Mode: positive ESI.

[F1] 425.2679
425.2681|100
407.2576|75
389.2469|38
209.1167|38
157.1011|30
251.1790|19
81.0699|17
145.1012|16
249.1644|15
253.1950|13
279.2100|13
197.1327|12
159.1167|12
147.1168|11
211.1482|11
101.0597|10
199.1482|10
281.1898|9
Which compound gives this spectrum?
Ion formula C27H37O4+; adduct and structure open. Likely class: Steroids and steroid derivatives. Confidence 1.00. Elutes at 689 s.
Peak assignments: m/z 81.0699 C6H9+ | m/z 101.0597 C5H9O2+ | m/z 145.1012 C11H13+ | m/z 147.1168 C11H15+ | m/z 157.1011 C12H13+ | m/z 159.1167 C12H15+ | m/z 197.1327 C15H17+ | m/z 199.1482 C15H19+ | m/z 209.1167 C12H17O3+ | m/z 211.1482 C16H19+ | m/z 249.1644 C19H21+ | m/z 251.1790 C19H23+ | m/z 253.1950 C19H25+ | m/z 279.2100 C21H27+ | m/z 281.1898 C20H25O+ | m/z 389.2469 C27H33O2+ loss of 2 H2O | m/z 407.2576 C27H35O3+ loss of H2O | m/z 425.2681 precursor

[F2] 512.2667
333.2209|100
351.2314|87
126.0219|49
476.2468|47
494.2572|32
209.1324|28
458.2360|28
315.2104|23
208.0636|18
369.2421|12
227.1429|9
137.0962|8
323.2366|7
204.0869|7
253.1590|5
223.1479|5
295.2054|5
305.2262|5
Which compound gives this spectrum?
Ion C26H42NO7S+, likely [M+H]+ of C26H41NO7S; structure open. Confidence 0.72. Elutes at 690 s.
Peak assignments: m/z 126.0219 C2H8NO3S+ | m/z 137.0962 C9H13O+ | m/z 204.0869 C8H14NO5+ | m/z 208.0636 C7H14NO4S+ | m/z 209.1324 C16H17+ | m/z 223.1479 C17H19+ | m/z 227.1429 C16H19O+ | m/z 253.1590 C18H21O+ | m/z 295.2054 C21H27O+ | m/z 305.2262 C23H29+ | m/z 315.2104 C24H27+ | m/z 323.2366 C23H31O+ | m/z 333.2209 C24H29O+ | m/z 351.2314 C24H31O2+ | m/z 369.2421 C24H33O3+ | m/z 458.2360 C26H36NO4S+ loss of 3 H2O | m/z 476.2468 C26H38NO5S+ loss of 2 H2O | m/z 494.2572 C26H40NO6S+ loss of H2O

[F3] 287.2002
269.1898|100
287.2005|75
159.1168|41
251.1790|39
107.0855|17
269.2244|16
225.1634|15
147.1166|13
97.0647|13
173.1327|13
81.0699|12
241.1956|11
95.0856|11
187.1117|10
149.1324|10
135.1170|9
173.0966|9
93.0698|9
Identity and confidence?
Ion formula C19H27O2+; adduct and structure open. Confidence 1.00. Elutes at 690 s.
Peak assignments: m/z 81.0699 C6H9+ | m/z 93.0698 C7H9+ | m/z 95.0856 C7H11+ | m/z 97.0647 C6H9O+ | m/z 107.0855 C8H11+ | m/z 135.1170 C10H15+ | m/z 147.1166 C11H15+ | m/z 149.1324 C11H17+ | m/z 159.1168 C12H15+ | m/z 173.0966 C12H13O+ | m/z 173.1327 C13H17+ | m/z 187.1117 C13H15O+ | m/z 225.1634 C17H21+ loss of C2H6O2 | m/z 241.1956 C18H25+ loss of CH2O2 | m/z 251.1790 C19H23+ loss of 2 H2O | m/z 269.1898 C19H25O+ loss of H2O | m/z 287.2005 precursor

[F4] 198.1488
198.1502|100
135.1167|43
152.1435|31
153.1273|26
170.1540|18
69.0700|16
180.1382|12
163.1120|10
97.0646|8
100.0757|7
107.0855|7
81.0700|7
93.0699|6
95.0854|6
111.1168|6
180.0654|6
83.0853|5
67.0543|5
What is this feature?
Ion formula C11H20NO2+; adduct and structure open. Confidence 1.00. Elutes at 691 s.
Peak assignments: m/z 67.0543 C5H7+ | m/z 69.0700 C5H9+ | m/z 81.0700 C6H9+ | m/z 83.0853 C6H11+ | m/z 93.0699 C7H9+ | m/z 95.0854 C7H11+ | m/z 97.0646 C6H9O+ | m/z 100.0757 C5H10NO+ loss of C6H10O | m/z 107.0855 C8H11+ loss of C3H9NO2 | m/z 111.1168 C8H15+ loss of C3H5NO2 | m/z 135.1167 C10H15+ loss of CH5NO2 | m/z 152.1435 C10H18N+ loss of CH2O2 | m/z 153.1273 C10H17O+ loss of CH3NO | m/z 163.1120 C11H15O+ loss of H2O + NH3 | m/z 170.1540 C10H20NO+ loss of CO | m/z 180.1382 C11H18NO+ loss of H2O | m/z 198.1502 precursor

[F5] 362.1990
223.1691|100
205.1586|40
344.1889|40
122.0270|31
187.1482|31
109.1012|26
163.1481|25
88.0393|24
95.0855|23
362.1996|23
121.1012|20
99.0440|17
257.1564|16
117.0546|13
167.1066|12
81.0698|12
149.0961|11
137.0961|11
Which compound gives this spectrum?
Ion C17H32NO5S+, likely [M+H]+ of C17H31NO5S; structure open. Confidence 0.75. Elutes at 691 s.
Peak assignments: m/z 81.0698 C6H9+ | m/z 88.0393 C3H6NO2+ | m/z 95.0855 C7H11+ | m/z 99.0440 C5H7O2+ | m/z 109.1012 C8H13+ | m/z 117.0546 C5H9O3+ | m/z 121.1012 C9H13+ | m/z 122.0270 C3H8NO2S+ | m/z 137.0961 C9H13O+ | m/z 149.0961 C10H13O+ | m/z 163.1481 C12H19+ | m/z 167.1066 C10H15O2+ | m/z 187.1482 C14H19+ | m/z 205.1586 C14H21O+ | m/z 223.1691 C14H23O2+ | m/z 257.1564 C14H25O2S+ | m/z 344.1889 C17H30NO4S+ loss of H2O | m/z 362.1996 precursor

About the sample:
Source: Homo sapiens
Method: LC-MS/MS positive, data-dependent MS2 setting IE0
Material: meconium
Title: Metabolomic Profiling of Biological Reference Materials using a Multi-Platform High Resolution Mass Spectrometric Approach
Keywords: Metabolomics, Biofluid
Accession: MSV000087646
